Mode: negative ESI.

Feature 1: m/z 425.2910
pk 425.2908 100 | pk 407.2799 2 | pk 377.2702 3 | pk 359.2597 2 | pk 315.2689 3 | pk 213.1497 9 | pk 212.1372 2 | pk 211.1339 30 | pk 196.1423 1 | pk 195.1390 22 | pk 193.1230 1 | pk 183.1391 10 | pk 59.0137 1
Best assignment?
The ion is C24H41O6-. CE 27.5.

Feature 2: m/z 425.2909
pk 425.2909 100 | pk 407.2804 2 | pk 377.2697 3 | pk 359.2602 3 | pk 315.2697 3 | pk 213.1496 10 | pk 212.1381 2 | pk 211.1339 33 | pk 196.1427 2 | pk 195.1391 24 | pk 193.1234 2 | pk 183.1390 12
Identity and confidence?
The ion is C24H41O6-. CE 27.5.

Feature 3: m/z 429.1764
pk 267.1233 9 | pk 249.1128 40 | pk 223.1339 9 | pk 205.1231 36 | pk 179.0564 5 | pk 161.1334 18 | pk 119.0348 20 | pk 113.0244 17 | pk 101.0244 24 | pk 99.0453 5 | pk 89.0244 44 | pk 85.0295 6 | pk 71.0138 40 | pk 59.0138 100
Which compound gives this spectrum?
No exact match. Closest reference: 12:4+3O fatty acyl hexoside, O=C(O)CC1CCC(=O)C1CC=CCCOC1OC(CO)C(O)C(O)C1O ([M-H]- 387.1661), shifted by +42.0106 (+C2H2O). Formula C20H30O10, [M-H]-. Likely change: an acetyl group added. The link is tentative. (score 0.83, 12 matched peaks). CE 27.5.

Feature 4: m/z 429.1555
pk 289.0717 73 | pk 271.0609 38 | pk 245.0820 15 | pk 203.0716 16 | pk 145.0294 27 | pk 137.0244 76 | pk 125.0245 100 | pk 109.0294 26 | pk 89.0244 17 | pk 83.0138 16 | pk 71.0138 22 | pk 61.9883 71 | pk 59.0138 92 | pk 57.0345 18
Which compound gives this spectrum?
Tentative composition C23H25O8-. CE 27.5.

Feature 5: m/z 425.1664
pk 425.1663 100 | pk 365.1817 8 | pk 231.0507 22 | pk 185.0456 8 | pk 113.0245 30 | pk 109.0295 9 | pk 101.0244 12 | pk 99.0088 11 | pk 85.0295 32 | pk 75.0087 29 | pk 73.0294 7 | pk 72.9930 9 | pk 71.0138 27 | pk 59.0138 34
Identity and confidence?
The ion is C17H29O12-. CE 27.5.

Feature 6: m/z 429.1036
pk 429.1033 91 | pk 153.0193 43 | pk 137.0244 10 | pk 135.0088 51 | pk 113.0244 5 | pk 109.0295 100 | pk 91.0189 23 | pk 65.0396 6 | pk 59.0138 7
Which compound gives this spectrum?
C18H21O12-; most likely C18H22O12 as [M-H]-. No structure assigned. CE 27.5.
Ranked candidates for C18H22O12 [M-H]-: O=C1OCC2(O)COC(OC3C(Oc4ccc(O)c1c4)OC(CO)C(O)C3O)C2O (in silico): 0.11; other: 0.89

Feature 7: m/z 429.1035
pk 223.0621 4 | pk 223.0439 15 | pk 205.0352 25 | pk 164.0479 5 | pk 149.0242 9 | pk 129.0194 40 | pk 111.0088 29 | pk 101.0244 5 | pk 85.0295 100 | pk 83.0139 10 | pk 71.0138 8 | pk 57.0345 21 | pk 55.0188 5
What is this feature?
C18H21O12-; most likely C18H22O12 as [M-H]-. No structure assigned. Likely class: Organooxygen compounds. CE 27.5.
Ranked candidates for C18H22O12 [M-H]-: COc1cc(C=CC(=O)OC(C(=O)O)C(O)C(OC)C(O)C(=O)O)cc(OC)c1O (in silico): 0.19; other: 0.81

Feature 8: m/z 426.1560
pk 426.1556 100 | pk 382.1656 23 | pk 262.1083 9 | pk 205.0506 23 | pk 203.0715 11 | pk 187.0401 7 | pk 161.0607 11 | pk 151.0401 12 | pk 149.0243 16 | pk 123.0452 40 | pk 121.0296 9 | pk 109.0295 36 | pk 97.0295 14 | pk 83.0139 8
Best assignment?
Tentative composition C23H24NO7-. CE 27.5.

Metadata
Study organism: Saraca dives
Mass spectrometer: Q Exactive
Title: Reference metabolome of Saraca dives, several tissues, redundant spectra removed
